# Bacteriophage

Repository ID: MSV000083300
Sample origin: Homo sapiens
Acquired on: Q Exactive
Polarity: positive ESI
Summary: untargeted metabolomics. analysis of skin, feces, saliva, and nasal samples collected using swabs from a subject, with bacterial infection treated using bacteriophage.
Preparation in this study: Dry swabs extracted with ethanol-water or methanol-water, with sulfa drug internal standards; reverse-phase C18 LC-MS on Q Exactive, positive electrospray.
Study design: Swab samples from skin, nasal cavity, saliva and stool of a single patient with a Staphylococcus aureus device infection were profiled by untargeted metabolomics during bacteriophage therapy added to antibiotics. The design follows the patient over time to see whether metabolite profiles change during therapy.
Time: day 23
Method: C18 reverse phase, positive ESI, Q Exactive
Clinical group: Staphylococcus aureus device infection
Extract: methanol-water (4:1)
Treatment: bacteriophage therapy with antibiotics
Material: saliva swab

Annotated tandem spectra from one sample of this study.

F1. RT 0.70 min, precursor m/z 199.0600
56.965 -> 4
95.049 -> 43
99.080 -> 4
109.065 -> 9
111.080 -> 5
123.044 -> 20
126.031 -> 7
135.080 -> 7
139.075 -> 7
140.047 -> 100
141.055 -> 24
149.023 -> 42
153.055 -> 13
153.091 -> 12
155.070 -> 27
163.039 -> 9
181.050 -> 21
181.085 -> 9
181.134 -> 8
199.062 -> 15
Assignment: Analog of 4-O-methylgallic acid (COc1c(O)cc(C(=O)O)cc1O); mass difference +14.0157, +CH2. Ion C9H11O5+, neutral C9H10O5. The link is tentative.

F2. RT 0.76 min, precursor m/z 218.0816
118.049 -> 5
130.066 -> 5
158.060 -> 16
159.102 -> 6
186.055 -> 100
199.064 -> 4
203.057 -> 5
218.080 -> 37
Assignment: Composition C12H12NO3+; not identified further.

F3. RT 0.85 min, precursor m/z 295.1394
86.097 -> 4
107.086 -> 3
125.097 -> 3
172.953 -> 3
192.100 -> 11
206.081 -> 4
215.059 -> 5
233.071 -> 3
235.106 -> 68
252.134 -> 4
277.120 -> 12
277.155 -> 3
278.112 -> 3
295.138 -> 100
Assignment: No annotation.

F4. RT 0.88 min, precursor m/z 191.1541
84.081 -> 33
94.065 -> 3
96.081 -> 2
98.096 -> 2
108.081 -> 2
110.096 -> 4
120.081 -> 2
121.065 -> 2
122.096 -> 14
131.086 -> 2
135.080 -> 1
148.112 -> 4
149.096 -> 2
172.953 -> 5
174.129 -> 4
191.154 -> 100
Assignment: Composition C12H19N2+; not identified further.

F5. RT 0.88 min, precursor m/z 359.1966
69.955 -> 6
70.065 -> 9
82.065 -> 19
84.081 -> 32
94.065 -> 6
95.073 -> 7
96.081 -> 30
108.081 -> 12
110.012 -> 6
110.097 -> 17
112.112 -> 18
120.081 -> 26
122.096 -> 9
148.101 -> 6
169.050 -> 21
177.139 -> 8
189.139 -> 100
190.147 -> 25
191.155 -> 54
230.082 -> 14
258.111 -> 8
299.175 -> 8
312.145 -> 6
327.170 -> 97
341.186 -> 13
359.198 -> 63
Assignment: Likely formula C20H26N2O4 ([M+H]+, ion C20H27N2O4+).

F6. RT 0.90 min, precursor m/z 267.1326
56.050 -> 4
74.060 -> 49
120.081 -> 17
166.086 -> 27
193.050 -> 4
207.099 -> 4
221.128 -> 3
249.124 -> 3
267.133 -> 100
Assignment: H-Thr-Phe-OH, CC(O)C(N)C(=O)NC(Cc1ccccc1)C(=O)O or a close isomer (C13H18N2O4, [M+H]+). Likely class: Carboxylic acids and derivatives.
Structure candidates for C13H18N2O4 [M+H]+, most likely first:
  H-Thr-Phe-OH, CC(O)C(N)C(=O)NC(Cc1ccccc1)C(=O)O (0.91)
  none of these (0.09)

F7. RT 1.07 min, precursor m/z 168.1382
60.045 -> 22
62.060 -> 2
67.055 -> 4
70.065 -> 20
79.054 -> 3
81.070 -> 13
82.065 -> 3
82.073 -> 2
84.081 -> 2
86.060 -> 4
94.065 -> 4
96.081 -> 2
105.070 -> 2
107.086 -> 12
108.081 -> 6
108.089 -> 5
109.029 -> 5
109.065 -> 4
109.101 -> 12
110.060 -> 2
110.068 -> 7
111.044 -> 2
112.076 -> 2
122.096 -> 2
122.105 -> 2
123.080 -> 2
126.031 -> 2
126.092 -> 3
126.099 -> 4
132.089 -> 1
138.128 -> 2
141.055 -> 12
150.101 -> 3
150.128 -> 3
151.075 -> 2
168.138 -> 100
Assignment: Composition C10H18NO+; not identified further.

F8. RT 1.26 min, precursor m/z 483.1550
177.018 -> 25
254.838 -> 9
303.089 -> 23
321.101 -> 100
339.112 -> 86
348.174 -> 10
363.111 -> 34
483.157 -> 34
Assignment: Unknown.
